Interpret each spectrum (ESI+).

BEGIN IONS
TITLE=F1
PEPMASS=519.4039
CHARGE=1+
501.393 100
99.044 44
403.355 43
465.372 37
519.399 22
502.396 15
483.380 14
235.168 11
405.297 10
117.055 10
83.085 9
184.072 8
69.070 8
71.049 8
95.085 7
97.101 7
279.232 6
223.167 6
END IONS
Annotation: The ion is C32H55O5+.
Annotated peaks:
69.070 C5H9+
71.049 C4H7O+
83.085 C6H11+
95.085 C7H11+
97.101 C7H13+
99.044 C5H7O2+
117.055 C5H9O3+
279.232 C18H31O2+
403.355 C27H47O2+
405.297 C25H41O4+
465.372 C32H49O2+
483.380 C32H51O3+
501.393 C32H53O4+
519.399 C32H55O5+ precursor

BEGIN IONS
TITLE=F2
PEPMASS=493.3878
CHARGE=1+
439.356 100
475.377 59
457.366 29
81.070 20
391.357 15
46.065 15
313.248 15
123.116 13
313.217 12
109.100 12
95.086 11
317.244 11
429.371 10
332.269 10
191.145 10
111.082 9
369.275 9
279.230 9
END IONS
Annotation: The ion is C30H53O5+.
Annotated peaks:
81.070 C6H9+
95.086 C7H11+
123.116 C9H15+
279.230 C18H31O2+
391.357 C26H47O2+
429.371 C29H49O2+
439.356 C30H47O2+
457.366 C30H49O3+
475.377 C30H51O4+

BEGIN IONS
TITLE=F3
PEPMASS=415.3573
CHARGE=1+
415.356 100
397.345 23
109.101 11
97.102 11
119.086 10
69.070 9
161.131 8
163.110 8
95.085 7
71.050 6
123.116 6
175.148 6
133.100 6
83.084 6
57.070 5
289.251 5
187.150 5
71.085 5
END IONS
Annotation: The ion is C28H47O2+.
Annotated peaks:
57.070 C4H9+
69.070 C5H9+
71.050 C4H7O+
71.085 C5H11+
95.085 C7H11+
97.102 C7H13+
109.101 C8H13+
119.086 C9H11+
123.116 C9H15+
133.100 C10H13+
161.131 C12H17+
163.110 C11H15O+
175.148 C13H19+
289.251 C20H33O+
397.345 C28H45O+
415.356 C28H47O2+ precursor

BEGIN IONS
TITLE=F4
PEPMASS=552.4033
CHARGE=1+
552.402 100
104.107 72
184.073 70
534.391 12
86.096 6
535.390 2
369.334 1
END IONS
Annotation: Fragments are those of a lysophosphatidylcholine. Mass fits LPC 20:0, C28H58NO7P, as [M+H]+. The spectrum gives chain length, not branching or attachment site.
Annotated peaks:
86.096 C5H12N+
104.107 C5H14NO+
184.073 C5H15NO4P+
534.391 C28H57NO6P+
552.402 C28H59NO7P+ precursor

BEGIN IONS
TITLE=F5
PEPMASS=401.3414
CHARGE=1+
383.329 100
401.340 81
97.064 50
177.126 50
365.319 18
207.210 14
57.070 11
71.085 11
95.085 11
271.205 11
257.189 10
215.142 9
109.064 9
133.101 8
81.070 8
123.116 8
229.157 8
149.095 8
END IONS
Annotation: Tentative: 7-alpha-hydroxy-4-cholesten-3-one (C27H44O2, [M+H]+), C(C)(C)CCCC(C)C1CCC2C3C(O)CC4=CC(=O)CCC4(C)C3CCC12C, or a close isomer. Alternative with the same formula: 7alpha-Hydroxy-4-cholesten-3-one (CC(C)CCCC(C)C1CCC2C3C(O)C=C4CC(=O)CCC4(C)C3CCC12C). Class: Lipids and lipid-like molecules > Steroids and steroid derivatives.
Annotated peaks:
71.085 C5H11+
81.070 C6H9+
95.085 C7H11+
97.064 C6H9O+
123.116 C9H15+
149.095 C10H13O+
177.126 C12H17O+
207.210 C15H27+
257.189 C18H25O+
271.205 C19H27O+
365.319 C27H41+
383.329 C27H43O+
401.340 C27H45O2+ precursor

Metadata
Source: Homo sapiens
Mass spectrometer: 6545 Q-TOF LC/MS
Data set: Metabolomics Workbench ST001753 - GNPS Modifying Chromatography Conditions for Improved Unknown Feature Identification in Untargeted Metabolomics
